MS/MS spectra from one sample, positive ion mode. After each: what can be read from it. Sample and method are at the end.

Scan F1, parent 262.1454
69.069	11
76.039	9 C2H6NO2+ (loss of C13H14O)
81.069	14 C6H9+ (loss of C9H11NO3)
83.084	5
91.054	19 C7H7+ (loss of C8H13NO3)
105.068	7
106.065	13 C7H8N+ (loss of C8H12O3)
109.101	7 C8H13+ (loss of C7H7NO3)
117.069	18 C9H9+ (loss of C6H11NO3)
123.117	100 C9H15+ (loss of C6H5NO3)
131.085	27 C10H11+ (loss of C5H9NO3)
171.117	5 C13H15+ (loss of C2H5NO3)
173.131	19
174.091	6 C11H12NO+ (loss of C4H8O2)
181.096	6
199.112	8 C14H15O+ (loss of CH5NO2)
216.137	37 C14H18NO+ (loss of CH2O2)
244.132	37 C15H18NO2+ (loss of H2O)
Interpretation: Likely formula C15H19NO3 ([M+H]+, ion C15H20NO3+). tR 7.3 min.

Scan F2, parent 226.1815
41.038	34 C3H5+ (loss of C10H19NO2)
43.017	6
43.054	29 C3H7+ (loss of C10H17NO2)
44.013	25 CH2NO+ (loss of C12H22O)
45.033	11 C2H5O+ (loss of C11H19NO)
55.018	26 C3H3O+ (loss of C10H21NO)
55.054	100 C4H7+ (loss of C9H17NO2)
57.070	17 C4H9+ (loss of C9H15NO2)
65.037	5
67.054	15 C5H7+ (loss of C8H17NO2)
69.070	16 C5H9+ (loss of C8H15NO2)
70.063	5
77.038	6 C6H5+ (loss of C7H19NO2)
79.054	22 C6H7+ (loss of C7H17NO2)
81.070	20 C6H9+ (loss of C7H15NO2)
83.083	6
91.054	7 C7H7+ (loss of C6H17NO2)
93.071	6 C7H9+ (loss of C6H15NO2)
Interpretation: Composition C13H24NO2+; not identified further. tR 4.2 min.

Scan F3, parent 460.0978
45.033	21 C2H5O+
70.065	12 C4H8N+
71.049	9 C4H7O+
80.049	15 C5H6N+
85.010	88 C4H5S+
85.027	19
107.059	15 C6H7N2+
112.021	15 C5H6NS+
113.029	27
121.039	10 C6H5N2O+
124.021	23 C6H6NS+
125.004	100 C4H3N3S+•
126.012	46 C4H4N3S+
140.998	21 C4H3N3OS+•
149.034	25 C7H5N2O2+
152.015	17 C5H4N4S+•
156.022	16 C5H6N3OS+
167.027	33 C7H7N2OS+
Interpretation: Likely formula C16H21N5O7S2 ([M+H]+, ion C16H22N5O7S2+). tR 4.2 min.

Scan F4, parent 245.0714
42.033	54 C2H4N+
44.050	10 C2H6N+
44.979	32 CHS+
45.034	26 C2H5O+
55.029	53 C2H3N2+ (loss of C6H10N2O3S)
58.983	8
70.028	69 C3H4NO+ (loss of C5H9N3O2S)
70.064	34
71.990	34 C2H2NS+ (loss of C6H11N3O3)
83.990	32 C3H2NS+ (loss of C5H11N3O3)
97.993	11 C3H2N2S+•
98.059	9
99.001	65 C3H3N2S+ (loss of C5H10N2O3)
100.996	11
115.052	8
125.005	64 C6H5OS+ (loss of C2H8N4O2)
125.107	8 C7H13N2+ (loss of CN2O3S)
126.012	100 C4H4N3S+ (loss of C4H9NO3)
Interpretation: Likely formula C8H12N4O3S ([M+H]+, ion C8H13N4O3S+). tR 6.3 min.
Ranked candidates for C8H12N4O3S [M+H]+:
- CON=C(C(=O)NCCO)c1csc(N)n1 46%
- none of these 54%

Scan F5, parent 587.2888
343.165	43 C19H23N2O4+
464.219	8
465.226	10
551.306	1
587.287	100 C33H39N4O6+ (precursor)
Interpretation: Likely formula C33H38N4O6 ([M+H]+, ion C33H39N4O6+). Class: Tetrapyrroles and derivatives. tR 4.3 min.
Ranked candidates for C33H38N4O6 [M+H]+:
- C=CC1=C(C)C(Cc2[nH]c(C=C3N=C(CC4NC(=O)C(C)=C4C=C)C(C)=C3CCC(=O)O)c(CCC(=O)O)c2C)NC1=O (in silico) 15%
- none of these 85%

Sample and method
Sample origin: Mus musculus
MS platform: Agilent 6545 series quadrupole
Sample: time: day 7; material: feces; mouse group: B; strain: C57BL/6
Project: Microbe-metabolite associations linked to the rebounding murine gut microbiome post-colonization with vancomycin resistant Enterococcus faecium
Repository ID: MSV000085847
